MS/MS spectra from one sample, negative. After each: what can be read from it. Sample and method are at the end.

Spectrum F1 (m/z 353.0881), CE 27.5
191.056/100 = C7H11O6- quinate|179.035/56 = C9H7O4- caffeate|135.045/54 = C8H7O2- from *C=Cc1ccc(O)c(O)c1|353.088/39 = precursor|161.024/4 = C9H5O3- from *C(=O)C=Cc1ccc(O)c(O)c1|173.046/4 = C7H9O5- from *C1CC(O)(C(=O)O)CC(O)C1O|85.030/2
Assignment: Level 2: Chlorogenic Acid | C16H18O9 | [M-H]- | O=C(C=Cc1ccc(O)c(O)c1)OC1CC(O)(C(=O)O)CC(O)C1O Isomers are not excluded. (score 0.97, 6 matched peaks).

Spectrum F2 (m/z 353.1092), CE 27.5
173.046/100 = C7H9O5- loss of C6H12O6|93.035/33 = C6H5O-|111.045/23 = C6H7O2-|73.029/20 = C3H5O2-|89.024/18 = C3H5O3-|59.014/15 = C2H3O2-|137.025/15 = C7H5O3-|71.014/13 = C3H3O2-|179.056/12 = C6H11O6- loss of C7H10O5|155.035/11 = C7H7O4- loss of C6H14O7|353.110/8 = precursor|113.024/7 = C5H5O3-|99.045/6 = C5H7O2-|99.009/5 = C4H3O3-
Assignment: Ion C13H21O11-, likely [M-H]- of C13H22O11; structure open.
Possible structures for C13H22O11 [M-H]- (probability): O=C(O)C1(O)CC(O)C(OC2OC(CO)C(O)C(O)C2O)C(O)C1 (in silico), p=8%; O=C(O)C1(OC2OC(CO)C(O)C(O)C2O)CC(O)C(O)C(O)C1 (in silico), p=5%; O=C(O)C1(O)CC(O)C(O)C(OC2OC(CO)C(O)C(O)C2O)C1 (in silico), p=3%; other, p=84%

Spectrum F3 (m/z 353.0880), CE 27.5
173.045/100 = C7H9O5- from *C1C(O)CC(O)(C(=O)O)CC1O|191.056/75 = C7H11O6- quinate|179.035/66 = C9H7O4- caffeate|135.045/60 = C8H7O2- from *C=Cc1ccc(O)c(O)c1|353.088/41 = precursor|93.034/17 = C6H5O-|137.025/7 = C7H5O3-|111.045/6 = C6H7O2-|155.035/5 = C7H7O4- loss of C9H10O5|161.025/4 = C9H5O3- from *C(=O)C=Cc1ccc(O)c(O)c1|85.029/4 = C4H5O2-|71.014/4 = C3H3O2-|67.019/2
Assignment: Putatively Cryptochlorogenic acid (C16H18O9, [M-H]-): O=C(C=Cc1ccc(O)c(O)c1)OC1C(O)CC(O)(C(=O)O)CC1O A positional isomer or stereoisomer could give the same spectrum. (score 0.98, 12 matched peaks).

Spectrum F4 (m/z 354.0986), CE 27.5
324.052/100 = C17H10NO6- loss of C2H6|354.098/76 = precursor|306.041/28|339.075/12 = C18H13NO6-•|296.057/5 = C16H10NO5- loss of C3H6O|321.064/5|295.048/4|278.045/4
Assignment: Ion formula C19H16NO6-; adduct and structure open.

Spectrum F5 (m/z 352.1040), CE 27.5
352.104/100 = precursor|146.061/69 = C9H8NO-|188.072/32 = C11H10NO2- loss of C5H8O6|160.077/25 = C10H10NO- loss of C6H8O7|144.082/18 = C10H10N-|170.061/12 = C11H8NO- loss of C5H10O7|59.014/11 = C2H3O2-|71.014/11 = C3H3O2-|144.045/10 = C9H6NO-|130.066/8 = C9H8N-|186.056/5 = C11H8NO2- loss of C5H10O6|85.029/4 = C4H5O2-|101.024/4 = C4H5O3-|308.117/4
Assignment: Ion C16H18NO8-, likely [M-H]- of C16H19NO8; structure open.

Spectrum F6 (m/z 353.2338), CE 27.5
83.050/100 = C5H7O-|97.066/92 = C6H9O-|353.234/34 = precursor|152.996/27|165.092/23 = C10H13O2- loss of C10H20O3|191.056/22|135.082/21 = C9H11O-|57.034/20 = C3H5O-|151.113/19 = C10H15O-|59.014/19 = C2H3O2-|317.213/18 = C20H29O3- loss of 2 H2O|87.045/17 = C4H7O2-|95.050/17 = C6H7O-|147.081/16 = C10H11O-
Assignment: Ion formula C20H33O5-; adduct and structure open.

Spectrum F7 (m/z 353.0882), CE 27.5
173.046/100 = C7H9O5- from *C1C(O)CC(O)(C(=O)O)CC1O|179.035/72 = C9H7O4- caffeate|191.056/63 = C7H11O6- quinate|135.045/61 = C8H7O2- from *C=Cc1ccc(O)c(O)c1|353.088/48 = precursor|93.034/20 = C6H5O-|111.045/9 = C6H7O2-|137.024/6 = C7H5O3-|155.035/5 = C7H7O4- loss of C9H10O5|85.030/3 = C4H5O2-|161.025/3 = C9H5O3- from *C(=O)C=Cc1ccc(O)c(O)c1|71.014/2 = C3H3O2-
Assignment: Level 2: Cryptochlorogenic acid | C16H18O9 | [M-H]- | O=C(C=Cc1ccc(O)c(O)c1)OC1C(O)CC(O)(C(=O)O)CC1O. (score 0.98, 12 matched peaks).

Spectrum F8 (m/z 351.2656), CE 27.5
351.266/100 = precursor|198.150/21 = C11H20NO2- loss of C9H15NO|305.261/12 = C19H33N2O- loss of CH2O2|333.256/11 = C20H33N2O2- loss of H2O|180.140/11 = C11H18NO- loss of C9H17NO2|58.030/9 = C2H4NO-|181.123/5 = C11H17O2- loss of C9H18N2O|170.155/4 = C10H20NO- loss of C10H15NO2|165.128/4 = C11H17O- loss of C9H18N2O2|59.014/3 = C2H3O2-|252.233/2 = C16H30NO- loss of C4H5NO2|315.244/2 = C20H31N2O- loss of 2 H2O|264.233/1 = C17H30NO- loss of C3H5NO2|306.243/1 = C19H32NO2- loss of CH3NO
Assignment: Ion formula C20H35N2O3-; adduct and structure open.

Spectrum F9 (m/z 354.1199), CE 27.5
164.072/100 = C9H10NO2- loss of C7H10O6|113.025/51 = C5H5O3-|85.029/44 = C4H5O2-|72.993/40 = C2HO3-|147.045/38 = C9H7O2-|118.066/26 = C8H8N-|260.093/23 = C14H14NO4- loss of C2H6O4|278.103/17 = C14H16NO5- loss of C2H4O3|192.067/8 = C10H10NO3- loss of C6H10O5|216.103/7 = C13H14NO2- loss of C3H6O6|72.009/7 = C2H2NO2-|186.094/5|198.092/4|142.066/4
Assignment: Ion C16H20NO8-, likely [M-H]- of C16H21NO8; structure open.

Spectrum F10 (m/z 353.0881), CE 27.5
173.045/100 = C7H9O5- from *C1C(O)CC(O)(C(=O)O)CC1O|191.056/79 = C7H11O6- quinate|179.035/68 = C9H7O4- caffeate|135.045/58 = C8H7O2- from *C=Cc1ccc(O)c(O)c1|353.088/39 = precursor|93.034/18 = C6H5O-|161.025/4 = C9H5O3- from *C(=O)C=Cc1ccc(O)c(O)c1|137.025/4 = C7H5O3-|155.035/4 = C7H7O4- loss of C9H10O5|59.014/3 = C2H3O2- acetate or sugar cross-ring ion|85.029/3 = C4H5O2-|111.045/3 = C6H7O2-|134.141/2|147.045/2
Assignment: C16H18O9, seen as [M-H]-. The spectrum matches Cryptochlorogenic acid, OC(=O)C1(O)CC(O)C(OC(=O)C=Cc2ccc(O)c(O)c2)C(O)C1 (MSI level 2). Regioisomers cannot be ruled out by MS2. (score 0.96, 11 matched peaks).

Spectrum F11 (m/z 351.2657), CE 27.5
351.266/100 = precursor|333.254/11 = C20H33N2O2- loss of H2O|305.260/10 = C19H33N2O- loss of CH2O2|58.030/8 = C2H4NO-|226.182/7 = C13H24NO2- loss of C7H11NO|170.119/7 = C9H16NO2- loss of C11H19NO|137.097/6 = C9H13O-|208.171/5 = C13H22NO- loss of C7H13NO2|59.014/5 = C2H3O2-|315.245/5 = C20H31N2O- loss of 2 H2O|209.156/2 = C13H21O2- loss of C7H14N2O|252.233/2 = C16H30NO- loss of C4H5NO2|316.227/2|142.124/2 = C8H16NO-
Assignment: Ion formula C20H35N2O3-; adduct and structure open. Class: Fatty Acyls.

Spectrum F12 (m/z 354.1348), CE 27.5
306.078/100 = C18H12NO4- loss of C2H8O|336.124/66 = C20H18NO4- loss of H2O|321.101/40 = C19H15NO4-•|278.082/17 = C17H12NO3- loss of C3H8O2|263.096/12 = C17H13NO2-•|261.080/11 = C17H11NO2-•|306.113/9 = C19H16NO3- loss of CH4O2|276.103/9 = C18H14NO2- loss of C2H6O3|291.090/8|292.099/5 = C18H14NO3- loss of C2H6O2|262.087/4 = C17H12NO2- loss of C3H8O3|354.136/2 = precursor|276.067/2|320.094/2
Assignment: Ion formula C20H20NO5-; adduct and structure open.

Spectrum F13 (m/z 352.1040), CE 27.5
352.104/100 = precursor|146.061/92 = C9H8NO-|188.072/39 = C11H10NO2- loss of C5H8O6|160.077/28 = C10H10NO- loss of C6H8O7|144.082/27 = C10H10N-|170.062/14 = C11H8NO- loss of C5H10O7|144.045/14 = C9H6NO-|59.014/12 = C2H3O2-|71.014/11 = C3H3O2-|186.057/11 = C11H8NO2- loss of C5H10O6|101.024/10 = C4H5O3-|130.066/10 = C9H8N-|142.066/10 = C10H8N-|232.061/7 = C12H10NO4- loss of C4H8O4
Assignment: Ion C16H18NO8-, likely [M-H]- of C16H19NO8; structure open.

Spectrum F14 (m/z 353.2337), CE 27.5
83.050/100 = C5H7O-|97.066/69 = C6H9O-|353.234/37 = precursor|130.087/18|59.014/17 = C2H3O2-|191.057/16|87.045/10 = C4H7O2-|151.113/9 = C10H15O-|81.071/9 = C6H9-|79.055/8 = C6H7-|173.046/8 = C7H9O5- loss of C13H24|135.045/8 = C8H7O2-|149.097/8 = C10H13O-|87.009/8 = C3H3O3-
Assignment: Ion formula C20H33O5-; adduct and structure open.

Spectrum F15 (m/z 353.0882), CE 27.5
173.045/100 = C7H9O5- from *C1C(O)CC(O)(C(=O)O)CC1O|191.056/75 = C7H11O6- quinate|179.035/67 = C9H7O4- caffeate|135.045/61 = C8H7O2- from *C=Cc1ccc(O)c(O)c1|353.088/43 = precursor|93.035/19 = C6H5O-|155.035/6 = C7H7O4- loss of C9H10O5|137.024/6 = C7H5O3-|111.045/5 = C6H7O2-|161.024/5 = C9H5O3- from *C(=O)C=Cc1ccc(O)c(O)c1|85.029/4 = C4H5O2-
Assignment: Neutral formula C16H18O9 ([M-H]-); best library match Cryptochlorogenic acid, SMILES O=C(C=Cc1ccc(O)c(O)c1)OC1C(O)CC(O)(C(=O)O)CC1O.

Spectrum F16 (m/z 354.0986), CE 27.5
354.099/100 = precursor|188.035/23 = C10H6NO3- loss of C9H10O3|324.052/20 = C17H10NO6- loss of C2H6|117.035/14 = C8H5O-|206.046/9 = C10H8NO4- loss of C9H8O2|338.066/8 = C18H12NO6- loss of CH4|175.028/8 = C9H5NO3-•|306.040/8|123.009/5|136.040/5 = C7H6NO2-|160.040/5 = C9H6NO2- loss of C10H10O4|252.066/4 = C15H10NO3- loss of C4H6O3|310.072/4 = C17H12NO5- loss of C2H4O|119.050/4 = C8H7O-
Assignment: Ion formula C19H16NO6-; adduct and structure open.

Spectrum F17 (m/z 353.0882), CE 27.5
191.056/100 = C7H11O6- quinate|179.035/52 = C9H7O4- caffeate|135.045/50 = C8H7O2- from *C=Cc1ccc(O)c(O)c1|353.088/35 = precursor|161.024/4 = C9H5O3- from *C(=O)C=Cc1ccc(O)c(O)c1|173.045/4 = C7H9O5- from *C1CC(O)(C(=O)O)CC(O)C1O
Assignment: Putatively Chlorogenic Acid (C16H18O9, [M-H]-): C1C(O)C(O)C(OC(=O)C=Cc2ccc(O)c(O)c2)CC1(O)C(=O)O Isomers are not excluded. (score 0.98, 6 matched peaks).

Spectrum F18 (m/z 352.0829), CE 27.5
324.088/100 = C18H14NO5- loss of CO|352.083/92 = precursor|123.045/43 = C7H7O2-|151.040/41 = C8H7O3-|136.016/14 = C7H4O3-•|108.021/11 = C6H4O2-•|119.050/11 = C8H7O-|122.037/9|147.045/8 = C9H7O2-|278.084/6 = C17H12NO3- loss of C2H2O3|337.024/6|294.078/6 = C17H12NO4- loss of C2H2O2|295.061/6 = C17H11O5- loss of C2H3NO|176.035/5 = C9H6NO3- loss of C10H8O3
Assignment: Ion formula C19H14NO6-; adduct and structure open.

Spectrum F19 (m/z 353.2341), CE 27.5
75.009/100 = C2H3O3-|353.232/52 = precursor|295.228/38 = C18H31O3- loss of C2H2O2|277.217/23 = C18H29O2- loss of C2H4O3|171.103/19 = C9H15O3- loss of C11H18O2|191.057/6|98.956/6|183.103/6 = C10H15O3- loss of C10H18O2|173.046/3|135.045/2
Assignment: Ion formula C20H33O5-; adduct and structure open.

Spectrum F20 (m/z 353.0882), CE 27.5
173.046/100 = C7H9O5- from *C1C(O)CC(O)(C(=O)O)CC1O|179.035/67 = C9H7O4- caffeate|135.045/61 = C8H7O2- from *C=Cc1ccc(O)c(O)c1|191.056/56 = C7H11O6- quinate|353.088/45 = precursor|93.035/15 = C6H5O-|155.035/9 = C7H7O4- loss of C9H10O5|111.045/6 = C6H7O2-|137.024/5 = C7H5O3-|161.024/3 = C9H5O3- from *C(=O)C=Cc1ccc(O)c(O)c1|85.030/2
Assignment: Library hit: Cryptochlorogenic acid; C16H18O9; [M-H]-; O=C(C=Cc1ccc(O)c(O)c1)OC1C(O)CC(O)(C(=O)O)CC1O. No standard was run, so an isomer is possible. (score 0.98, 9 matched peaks).

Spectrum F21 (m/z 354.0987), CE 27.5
354.099/100 = precursor|326.104/92 = C18H16NO5- loss of CO|310.073/60 = C17H12NO5- loss of C2H4O|282.078/28 = C16H12NO4- loss of C3H4O2|190.015/21|134.037/20 = C8H6O2-•|149.061/17 = C9H9O2-|311.080/16 = C17H13NO5-•|293.069/15 = C17H11NO4-•|281.069/13 = C16H11NO4-•|176.035/11 = C9H6NO3- loss of C10H10O3|160.040/9 = C9H6NO2- loss of C10H10O4|265.074/9|136.017/6
Assignment: Ion formula C19H16NO6-; adduct and structure open.

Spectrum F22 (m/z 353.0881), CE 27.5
173.046/100 = C7H9O5- from *C1C(O)CC(O)(C(=O)O)CC1O|191.056/74 = C7H11O6- quinate|179.035/71 = C9H7O4- caffeate|135.045/68 = C8H7O2- from *C=Cc1ccc(O)c(O)c1|353.088/43 = precursor|93.035/12 = C6H5O-|137.024/8 = C7H5O3-|155.035/7 = C7H7O4- loss of C9H10O5|161.025/6 = C9H5O3- from *C(=O)C=Cc1ccc(O)c(O)c1|85.029/3|111.045/3 = C6H7O2-|67.019/2
Assignment: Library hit: Cryptochlorogenic acid; C16H18O9; [M-H]-; O=C(C=Cc1ccc(O)c(O)c1)OC1C(O)CC(O)(C(=O)O)CC1O. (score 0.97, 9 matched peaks).

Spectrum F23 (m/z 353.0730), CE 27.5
87.009/100 = C3H3O3-|195.051/54 = C6H11O7- loss of C6H6O5|85.029/44 = C4H5O2-|353.073/37 = precursor|175.025/20 = C6H7O6- loss of C6H10O6|129.019/19 = C5H5O4-|157.014/17 = C6H5O5- loss of C6H12O7|75.009/16 = C2H3O3-|177.041/14 = C6H9O6- loss of C6H8O6|191.057/12 = C7H11O6- loss of C5H6O6|73.030/12 = C3H5O2-|59.014/9 = C2H3O2-|89.024/9 = C3H5O3-|115.004/8 = C4H3O4-
Assignment: Ion C12H17O12-, likely [M-H]- of C12H18O12; structure open.
Possible structures for C12H18O12 [M-H]- (probability): O=C1OC(C(O)CO)C(OC(=O)C(O)C(O)C(O)C(O)CO)C1=O, p=13%; O=C1OC(C(O)COC(=O)C(O)C(O)C(O)C(O)CO)C(O)=C1O, p=9%; O=C(O)C1=CC(O)C(O)C(OC(C(O)C(=O)O)C(O)C(O)CO)O1 (in silico), p=5%; other, p=73%

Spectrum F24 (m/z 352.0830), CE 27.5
278.082/100 = C17H12NO3- loss of C2H2O3|248.035/61|263.059/29 = C16H9NO3-•|235.064/24 = C15H9NO2-•|220.040/17|352.083/15 = precursor|236.036/5|250.088/5 = C16H12NO2- loss of C3H2O4|294.076/4|206.061/2
Assignment: Best ion formula, uncertain: C19H14NO6-.

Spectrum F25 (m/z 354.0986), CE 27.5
354.099/100 = precursor|138.032/45 = C7H6O3-•|151.004/41|123.009/36|166.027/33 = C8H6O4-•|181.051/23 = C9H9O4- loss of C10H7NO2|324.052/16 = C17H10NO6- loss of C2H6|296.057/13 = C16H10NO5- loss of C3H6O|153.056/11 = C8H9O3-|324.088/11 = C18H14NO5- loss of CH2O|339.074/10 = C18H13NO6-•|267.054/7 = C15H9NO4-•|144.045/6 = C9H6NO-|278.046/4
Assignment: Ion formula C19H16NO6-; adduct and structure open.

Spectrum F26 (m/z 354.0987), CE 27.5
354.099/100 = precursor|339.075/71 = C18H13NO6-•|324.052/56 = C17H10NO6- loss of C2H6|296.057/17 = C16H10NO5- loss of C3H6O|278.046/9|130.088/6|265.038/5|293.070/5|280.062/3 = C16H10NO4- loss of C3H6O2|311.081/3|152.072/3 = C8H10NO2-|252.067/3 = C15H10NO3- loss of C4H6O3
Assignment: Ion formula C19H16NO6-; adduct and structure open.

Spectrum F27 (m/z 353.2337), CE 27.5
353.234/100 = precursor|293.212/75 = C18H29O3- loss of C2H4O2|273.186/24 = C18H25O2- loss of C2H8O3|191.056/16|59.014/11 = C2H3O2-|179.035/10 = C9H7O4- loss of C11H26O|135.045/7 = C8H7O2-|245.191/4 = C17H25O- loss of C3H8O4
Assignment: Ion formula C20H33O5-; adduct and structure open.

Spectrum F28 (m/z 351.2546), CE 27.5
333.244/100 = C21H33O3- loss of H2O|351.255/55 = precursor|211.134/10 = C12H19O3- loss of C9H16O|59.014/9 = C2H3O2-|97.066/9 = C6H9O-|75.009/8 = C2H3O3-|171.102/5 = C9H15O3- loss of C12H20O|289.252/3|71.014/2|137.097/2|75.881/2|96.960/2|81.099/2|288.928/2
Assignment: Ion formula C21H35O4-; adduct and structure open.

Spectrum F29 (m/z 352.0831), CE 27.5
337.060/100 = C18H11NO6-•|352.083/98 = precursor|336.052/60 = C18H10NO6- loss of CH4|308.057/34 = C17H10NO5- loss of C2H4O|322.036/15|309.064/7|323.081/4
Assignment: Ion formula C19H14NO6-; adduct and structure open.

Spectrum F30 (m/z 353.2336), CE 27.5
75.009/100 = C2H3O3-|353.233/6 = precursor|277.217/4|295.229/4
Assignment: Ion formula C20H33O5-; adduct and structure open.

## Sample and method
Source given for the study: Coptis chinensis
Instrument: Q Exactive
Project: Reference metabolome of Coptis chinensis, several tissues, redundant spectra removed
